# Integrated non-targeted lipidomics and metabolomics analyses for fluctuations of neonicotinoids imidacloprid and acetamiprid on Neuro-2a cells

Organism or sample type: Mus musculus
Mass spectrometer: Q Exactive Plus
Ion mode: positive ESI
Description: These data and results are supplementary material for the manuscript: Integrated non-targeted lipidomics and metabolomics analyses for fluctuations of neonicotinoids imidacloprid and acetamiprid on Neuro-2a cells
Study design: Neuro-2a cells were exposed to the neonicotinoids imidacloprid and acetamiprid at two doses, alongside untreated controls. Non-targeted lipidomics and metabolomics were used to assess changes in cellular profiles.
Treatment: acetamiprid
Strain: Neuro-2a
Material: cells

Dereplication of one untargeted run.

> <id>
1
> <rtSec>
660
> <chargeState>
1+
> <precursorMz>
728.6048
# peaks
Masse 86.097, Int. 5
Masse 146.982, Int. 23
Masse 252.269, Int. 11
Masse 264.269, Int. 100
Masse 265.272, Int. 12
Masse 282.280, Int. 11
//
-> Level 3: HexCer 18:1;O2/18:0 | C42H81NO8 | [M+H]+.
Peaks:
- 252.269 C17H34N+
- 264.269 C18H34N+
- 282.280 C18H36NO+

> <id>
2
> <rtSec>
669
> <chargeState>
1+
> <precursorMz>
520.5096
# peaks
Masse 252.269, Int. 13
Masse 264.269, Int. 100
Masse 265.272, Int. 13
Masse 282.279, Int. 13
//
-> Cer 18:1;O2/16:0, C34H67NO3, [M+H-H2O]+; ceramide by its class-specific fragments. Double-bond positions are not determined.
Peaks:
- 252.269 C17H34N+
- 264.269 C18H34N+
- 282.279 C18H36NO+

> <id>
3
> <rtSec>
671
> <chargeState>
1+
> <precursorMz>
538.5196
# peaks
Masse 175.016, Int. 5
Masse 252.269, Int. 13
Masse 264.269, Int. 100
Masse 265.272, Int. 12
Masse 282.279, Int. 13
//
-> [M+H]+ of Cer 18:1;O2/16:0, C34H67NO3 (rule-based lipid annotation).
Peaks:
- 252.269 C17H34N+
- 264.269 C18H34N+
- 282.279 C18H36NO+

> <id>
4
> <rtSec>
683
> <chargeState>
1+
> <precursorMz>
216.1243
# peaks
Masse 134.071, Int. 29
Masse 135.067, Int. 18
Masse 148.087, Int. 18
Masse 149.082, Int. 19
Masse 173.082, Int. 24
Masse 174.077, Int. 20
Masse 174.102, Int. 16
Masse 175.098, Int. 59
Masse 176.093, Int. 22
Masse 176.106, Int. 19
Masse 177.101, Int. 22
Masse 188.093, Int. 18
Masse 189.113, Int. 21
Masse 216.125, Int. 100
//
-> Ion formula probably C11H14N5+.
Peaks:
- 134.071 C7H8N3+ (loss of C4H6N2)
- 135.067 C6H7N4+ (loss of C5H7N)
- 148.087 C8H10N3+ (loss of C3H4N2)
- 149.082 C7H9N4+ (loss of C4H5N)
- 173.082 C9H9N4+ (loss of C2H5N)
- 174.077 C8H8N5+ (loss of C3H6)
- 175.098 C9H11N4+ (loss of C2H3N)
- 176.093 C8H10N5+ (loss of C3H4)
- 176.106 C9H12N4+•
- 177.101 C8H11N5+•
- 188.093 C9H10N5+ (loss of C2H4)
- 189.113 C10H13N4+ (loss of HCN)
- 216.125 C11H14N5+ precursor

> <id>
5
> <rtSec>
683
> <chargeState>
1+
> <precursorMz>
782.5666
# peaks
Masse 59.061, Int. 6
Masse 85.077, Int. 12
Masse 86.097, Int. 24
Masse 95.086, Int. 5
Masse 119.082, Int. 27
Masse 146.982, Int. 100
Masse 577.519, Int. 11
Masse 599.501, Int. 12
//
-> Lipid PC 34:1 (C42H82NO8P, [M+Na]+); chains and positions are not fixed.
Peaks:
- 86.097 C5H12N+
- 95.086 C7H11+
- 146.982 C2H5NaO4P+
- 599.501 C37H68NaO4+
